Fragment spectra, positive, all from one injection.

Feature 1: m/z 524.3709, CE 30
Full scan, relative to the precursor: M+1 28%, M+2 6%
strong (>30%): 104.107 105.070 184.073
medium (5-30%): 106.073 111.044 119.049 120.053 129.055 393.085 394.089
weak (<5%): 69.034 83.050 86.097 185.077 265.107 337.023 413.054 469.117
Fragments are those of a lysophosphatidylcholine. Mass fits LPC 18:0, C26H54NO7P, as [M+H]+. RT 7.8 min.
Peak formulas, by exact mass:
- m/z 184.073 C5H15NO4P+
- m/z 129.055 C6H9O3+
- m/z 119.049 C8H7O+
- m/z 111.044 C6H7O2+
- m/z 105.070 C8H9+
- m/z 104.107 C5H14NO+
- m/z 86.097 C5H12N+
- m/z 83.050 C5H7O+
- m/z 69.034 C4H5O+

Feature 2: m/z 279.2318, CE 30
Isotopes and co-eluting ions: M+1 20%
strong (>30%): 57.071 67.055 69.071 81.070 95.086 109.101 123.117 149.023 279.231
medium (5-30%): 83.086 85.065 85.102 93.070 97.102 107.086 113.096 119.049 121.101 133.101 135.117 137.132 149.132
Ion formula C18H31O2+; adduct and structure open. Class: Fatty Acyls. RT 8.1 min.
Peak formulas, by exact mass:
- m/z 279.231 precursor
- m/z 149.132 C11H17+
- m/z 137.132 C10H17+
- m/z 135.117 C10H15+
- m/z 133.101 C10H13+
- m/z 121.101 C9H13+
- m/z 119.049 C8H7O+
- m/z 113.096 C7H13O+
- m/z 109.101 C8H13+
- m/z 107.086 C8H11+
- m/z 97.102 C7H13+
- m/z 95.086 C7H11+
- m/z 93.070 C7H9+
- m/z 85.102 C6H13+
- m/z 85.065 C5H9O+
- m/z 83.086 C6H11+
- m/z 81.070 C6H9+
- m/z 69.071 C5H9+
- m/z 67.055 C5H7+
- m/z 57.071 C4H9+

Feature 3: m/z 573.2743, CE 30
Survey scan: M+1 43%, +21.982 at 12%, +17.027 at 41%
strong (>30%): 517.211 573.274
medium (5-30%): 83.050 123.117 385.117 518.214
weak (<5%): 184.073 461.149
Level 4: C27H34F2N8O4 | [M+H]+. RT 7.8 min.
Peak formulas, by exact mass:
- m/z 573.274 precursor
- m/z 517.211 C23H27F2N8O4+ (C4H8 lost)
- m/z 461.149 C19H19F2N8O4+
- m/z 385.117 C16H14FN8O3+
- m/z 83.050 C5H7O+

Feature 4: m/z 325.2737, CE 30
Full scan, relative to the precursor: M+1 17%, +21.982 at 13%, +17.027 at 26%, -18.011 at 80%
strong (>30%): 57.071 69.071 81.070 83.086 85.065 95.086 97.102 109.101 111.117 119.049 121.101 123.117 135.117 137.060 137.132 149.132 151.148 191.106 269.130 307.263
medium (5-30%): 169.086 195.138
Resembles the [M+H]+ spectrum of FA 16:1 (m/z 255.2319); the precursor differs by +C4H6O. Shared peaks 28, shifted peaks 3. That gives C20H36O3 ([M+H]+). Treat the relationship as a lead only. RT 7.9 min.
Peak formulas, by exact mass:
- m/z 307.263 C20H35O2+ (H2O lost)
- m/z 195.138 C12H19O2+
- m/z 151.148 C11H19+
- m/z 149.132 C11H17+
- m/z 137.132 C10H17+
- m/z 135.117 C10H15+
- m/z 121.101 C9H13+
- m/z 111.117 C8H15+
- m/z 109.101 C8H13+
- m/z 97.102 C7H13+
- m/z 95.086 C7H11+
- m/z 85.065 C5H9O+
- m/z 83.086 C6H11+
- m/z 81.070 C6H9+
- m/z 69.071 C5H9+
- m/z 57.071 C4H9+

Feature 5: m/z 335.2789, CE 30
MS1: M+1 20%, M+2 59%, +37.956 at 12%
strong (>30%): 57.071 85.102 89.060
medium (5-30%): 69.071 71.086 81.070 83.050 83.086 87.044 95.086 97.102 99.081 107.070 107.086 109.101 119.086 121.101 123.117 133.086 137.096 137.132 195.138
C18H39O5+; most likely C18H38O5 as [M+H]+. No structure assigned. Class: Organooxygen compounds. RT 8.5 min.
Chance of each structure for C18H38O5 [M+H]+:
- 2-[2-[2-(2-decoxyethoxy)ethoxy]ethoxy]ethanol, CCCCCCCCCCOCCOCCOCCOCCO, p=0.49
- other, p=0.51
Peak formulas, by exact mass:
- m/z 137.132 C10H17+
- m/z 137.096 C9H13O+
- m/z 121.101 C9H13+
- m/z 119.086 C9H11+
- m/z 109.101 C8H13+
- m/z 107.086 C8H11+
- m/z 107.070 C4H11O3+
- m/z 99.081 C6H11O+
- m/z 97.102 C7H13+
- m/z 95.086 C7H11+
- m/z 87.044 C4H7O2+
- m/z 85.102 C6H13+
- m/z 83.086 C6H11+
- m/z 83.050 C5H7O+
- m/z 81.070 C6H9+
- m/z 71.086 C5H11+
- m/z 69.071 C5H9+
- m/z 57.071 C4H9+

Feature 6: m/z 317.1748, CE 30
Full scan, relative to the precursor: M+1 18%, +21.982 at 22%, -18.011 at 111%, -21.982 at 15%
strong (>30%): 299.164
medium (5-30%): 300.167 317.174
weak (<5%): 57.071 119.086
Ion C19H25O4+; neutral C19H24O4, RDBE 8; structure open. RT 7.9 min.
Peak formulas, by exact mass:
- m/z 317.174 precursor
- m/z 299.164 C19H23O3+ (H2O lost)

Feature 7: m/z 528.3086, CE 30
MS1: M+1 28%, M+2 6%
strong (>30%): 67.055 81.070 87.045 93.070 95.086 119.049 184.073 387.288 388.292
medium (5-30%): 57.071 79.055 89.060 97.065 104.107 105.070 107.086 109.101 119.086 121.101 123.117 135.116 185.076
Precursor ion composition C27H47NO7P+; no structure assigned. RT 8.2 min.
Peak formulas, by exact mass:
- m/z 184.073 C5H15NO4P+
- m/z 135.116 C10H15+
- m/z 121.101 C9H13+
- m/z 119.086 C9H11+
- m/z 119.049 C8H7O+
- m/z 109.101 C8H13+
- m/z 107.086 C8H11+
- m/z 105.070 C8H9+
- m/z 104.107 C5H14NO+
- m/z 97.065 C6H9O+
- m/z 95.086 C7H11+
- m/z 93.070 C7H9+
- m/z 87.045 C4H7O2+
- m/z 81.070 C6H9+
- m/z 79.055 C6H7+
- m/z 67.055 C5H7+
- m/z 57.071 C4H9+

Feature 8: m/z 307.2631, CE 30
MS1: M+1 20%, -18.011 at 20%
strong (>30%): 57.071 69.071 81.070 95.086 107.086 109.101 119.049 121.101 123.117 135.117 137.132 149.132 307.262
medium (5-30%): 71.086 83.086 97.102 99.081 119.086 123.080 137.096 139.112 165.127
Ion formula C20H35O2+; adduct and structure open. RT 8.1 min.
Peak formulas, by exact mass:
- m/z 307.262 precursor
- m/z 165.127 C11H17O+
- m/z 149.132 C11H17+
- m/z 139.112 C9H15O+
- m/z 137.132 C10H17+
- m/z 137.096 C9H13O+
- m/z 135.117 C10H15+
- m/z 123.080 C8H11O+
- m/z 121.101 C9H13+
- m/z 119.086 C9H11+
- m/z 119.049 C8H7O+
- m/z 109.101 C8H13+
- m/z 107.086 C8H11+
- m/z 99.081 C6H11O+
- m/z 97.102 C7H13+
- m/z 95.086 C7H11+
- m/z 83.086 C6H11+
- m/z 81.070 C6H9+
- m/z 71.086 C5H11+
- m/z 69.071 C5H9+
- m/z 57.071 C4H9+

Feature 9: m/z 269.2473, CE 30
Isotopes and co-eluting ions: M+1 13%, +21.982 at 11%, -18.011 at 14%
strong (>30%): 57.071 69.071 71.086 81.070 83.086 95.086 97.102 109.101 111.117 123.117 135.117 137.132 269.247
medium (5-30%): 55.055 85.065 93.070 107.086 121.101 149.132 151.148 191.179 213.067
Level 3: related to FA 16:1, with +CH2 (+14.0157 Da). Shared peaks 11, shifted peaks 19. Likely C17H32O2, observed as [M+H]+. Most simply one more CH2 (methylated form or homolog), position undetermined. The scaffold is a hypothesis. RT 7.9 min.
Peak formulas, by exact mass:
- m/z 269.247 precursor
- m/z 191.179 C14H23+ (C3H10O2 lost)
- m/z 151.148 C11H19+
- m/z 137.132 C10H17+
- m/z 135.117 C10H15+
- m/z 121.101 C9H13+
- m/z 111.117 C8H15+
- m/z 109.101 C8H13+
- m/z 107.086 C8H11+
- m/z 97.102 C7H13+
- m/z 95.086 C7H11+
- m/z 93.070 C7H9+
- m/z 85.065 C5H9O+
- m/z 83.086 C6H11+
- m/z 81.070 C6H9+
- m/z 71.086 C5H11+
- m/z 69.071 C5H9+
- m/z 57.071 C4H9+
- m/z 55.055 C4H7+

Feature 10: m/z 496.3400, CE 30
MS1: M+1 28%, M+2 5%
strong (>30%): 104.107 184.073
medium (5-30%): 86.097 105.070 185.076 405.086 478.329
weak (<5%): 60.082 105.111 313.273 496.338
[M+H]+ of LPC 16:0, C24H50NO7P (rule-based lipid annotation). RT 8.7 min.
Peak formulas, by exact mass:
- m/z 496.338 precursor
- m/z 478.329 C24H49NO6P+ (H2O lost)
- m/z 184.073 C5H15NO4P+
- m/z 105.070 C8H9+
- m/z 104.107 C5H14NO+
- m/z 86.097 C5H12N+

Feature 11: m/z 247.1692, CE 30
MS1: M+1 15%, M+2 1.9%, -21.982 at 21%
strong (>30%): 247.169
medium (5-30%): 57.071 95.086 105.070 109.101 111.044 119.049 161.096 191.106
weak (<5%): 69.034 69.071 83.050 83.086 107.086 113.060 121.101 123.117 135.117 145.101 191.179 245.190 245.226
Ion formula C16H23O2+; adduct and structure open. RT 8.0 min.
Peak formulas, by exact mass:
- m/z 247.169 precursor
- m/z 191.179 C14H23+ (C2O2 lost)
- m/z 191.106 C12H15O2+ (C4H8 lost)
- m/z 161.096 C11H13O+ (C5H10O lost)
- m/z 145.101 C11H13+
- m/z 135.117 C10H15+
- m/z 121.101 C9H13+
- m/z 119.049 C8H7O+
- m/z 113.060 C6H9O2+
- m/z 111.044 C6H7O2+
- m/z 109.101 C8H13+
- m/z 107.086 C8H11+
- m/z 105.070 C8H9+
- m/z 95.086 C7H11+
- m/z 83.086 C6H11+
- m/z 83.050 C5H7O+
- m/z 69.071 C5H9+
- m/z 69.034 C4H5O+
- m/z 57.071 C4H9+

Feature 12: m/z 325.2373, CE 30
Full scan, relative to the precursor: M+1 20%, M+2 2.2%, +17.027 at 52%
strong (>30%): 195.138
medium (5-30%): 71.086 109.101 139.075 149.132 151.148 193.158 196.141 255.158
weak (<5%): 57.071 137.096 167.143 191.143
C19H33O4+; most likely C19H32O4 as [M+H]+. No structure assigned. RT 8.4 min.
Peak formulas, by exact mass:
- m/z 195.138 C12H19O2+
- m/z 193.158 C13H21O+
- m/z 151.148 C11H19+
- m/z 149.132 C11H17+
- m/z 139.075 C8H11O2+
- m/z 137.096 C9H13O+
- m/z 109.101 C8H13+
- m/z 71.086 C5H11+
- m/z 57.071 C4H9+

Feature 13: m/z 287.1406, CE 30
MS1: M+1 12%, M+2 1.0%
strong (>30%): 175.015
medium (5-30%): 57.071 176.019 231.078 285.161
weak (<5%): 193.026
C14H24O4P+; most likely C14H23O4P as [M+H]+. No structure assigned. RT 8.0 min.
Chance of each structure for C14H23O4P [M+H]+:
- (2,4-ditert-butylphenyl) dihydrogen phosphate, CC(C)(C)c1ccc(OP(=O)(O)O)c(C(C)(C)C)c1, p=0.30
- (3,5-ditert-butylphenyl) dihydrogen phosphate, CC(C)(C)c1cc(OP(=O)(O)O)cc(C(C)(C)C)c1, p=0.20
- other, p=0.50
Peak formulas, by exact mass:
- m/z 231.078 C10H16O4P+ (C4H8 lost)
- m/z 175.015 C6H8O4P+
- m/z 57.071 C4H9+

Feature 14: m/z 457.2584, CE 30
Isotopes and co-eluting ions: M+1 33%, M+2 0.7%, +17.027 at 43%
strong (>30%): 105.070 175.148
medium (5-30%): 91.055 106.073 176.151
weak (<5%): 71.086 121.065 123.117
Best ion formula, uncertain: C27H37O6+. RT 8.4 min.
Peak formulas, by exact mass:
- m/z 175.148 C13H19+
- m/z 105.070 C8H9+
- m/z 91.055 C7H7+
- m/z 71.086 C5H11+

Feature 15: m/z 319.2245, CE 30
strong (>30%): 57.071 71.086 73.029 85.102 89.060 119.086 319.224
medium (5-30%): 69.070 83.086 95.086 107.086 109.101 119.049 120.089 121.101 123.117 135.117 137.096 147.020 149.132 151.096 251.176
Ion formula C18H32NaO3+; adduct and structure open. Another ion of the same compound would help confirm this. RT 8.1 min.
Peak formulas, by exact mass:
- m/z 319.224 precursor
- m/z 149.132 C11H17+
- m/z 137.096 C9H13O+
- m/z 135.117 C10H15+
- m/z 121.101 C9H13+
- m/z 119.086 C9H11+
- m/z 119.049 C8H7O+
- m/z 109.101 C8H13+
- m/z 107.086 C8H11+
- m/z 95.086 C7H11+
- m/z 85.102 C6H13+
- m/z 83.086 C6H11+
- m/z 73.029 C3H5O2+
- m/z 71.086 C5H11+
- m/z 69.070 C5H9+
- m/z 57.071 C4H9+

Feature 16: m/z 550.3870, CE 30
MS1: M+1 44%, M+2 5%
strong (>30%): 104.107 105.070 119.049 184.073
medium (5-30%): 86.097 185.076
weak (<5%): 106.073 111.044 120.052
[M+H]+ of LPC 20:1, C28H56NO7P (rule-based lipid annotation). Double-bond position and branching are not determined. RT 8.5 min.
Peak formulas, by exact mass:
- m/z 184.073 C5H15NO4P+
- m/z 119.049 C8H7O+
- m/z 105.070 C8H9+
- m/z 104.107 C5H14NO+
- m/z 86.097 C5H12N+

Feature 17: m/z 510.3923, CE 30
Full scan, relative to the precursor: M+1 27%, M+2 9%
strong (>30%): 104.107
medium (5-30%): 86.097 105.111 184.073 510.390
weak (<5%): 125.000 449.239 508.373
LPC O-18:0, C26H56NO6P, [M+H]+ (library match). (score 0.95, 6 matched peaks). RT 8.6 min.
Peak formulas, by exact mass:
- m/z 510.390 precursor
- m/z 184.073 C5H15NO4P+
- m/z 125.000 C2H6O4P+
- m/z 104.107 C5H14NO+
- m/z 86.097 C5H12N+

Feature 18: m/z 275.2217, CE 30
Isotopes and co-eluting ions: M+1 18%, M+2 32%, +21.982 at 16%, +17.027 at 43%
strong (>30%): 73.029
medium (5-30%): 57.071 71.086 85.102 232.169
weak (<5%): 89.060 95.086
C15H31O4+; most likely C15H30O4 as [M+H]+. No structure assigned. RT 8.3 min.
Peak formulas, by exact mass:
- m/z 85.102 C6H13+
- m/z 73.029 C3H5O2+
- m/z 71.086 C5H11+
- m/z 57.071 C4H9+

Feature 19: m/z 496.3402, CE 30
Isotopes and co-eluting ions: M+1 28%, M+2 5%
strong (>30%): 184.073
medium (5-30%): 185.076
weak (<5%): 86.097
Ion formula C24H51NO7P+; adduct and structure open. Class: Glycerophospholipids. RT 8.1 min.
Peak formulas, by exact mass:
- m/z 184.073 C5H15NO4P+

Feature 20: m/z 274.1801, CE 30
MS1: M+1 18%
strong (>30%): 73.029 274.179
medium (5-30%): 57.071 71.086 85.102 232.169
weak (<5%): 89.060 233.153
Best ion formula, uncertain: C17H24NO2+. RT 8.3 min.
Peak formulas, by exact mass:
- m/z 274.179 precursor
- m/z 232.169 C15H22NO+ (C2H2O lost)
- m/z 85.102 C6H13+
- m/z 73.029 C3H5O2+
- m/z 71.086 C5H11+
- m/z 57.071 C4H9+

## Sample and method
Organism or sample type: Cricetulus griseus
Instrument: Thermo Q Exactive Orbitrap
Extract: acidified chloroform/methanol (1:2)
Material: Golgi membrane from CHO cells
Run details: chromatography: Reversed phase; ACQUITY BEH C8 column (2.1 × 100 mm, 1.7 µm); Golgi membrane sample
Study: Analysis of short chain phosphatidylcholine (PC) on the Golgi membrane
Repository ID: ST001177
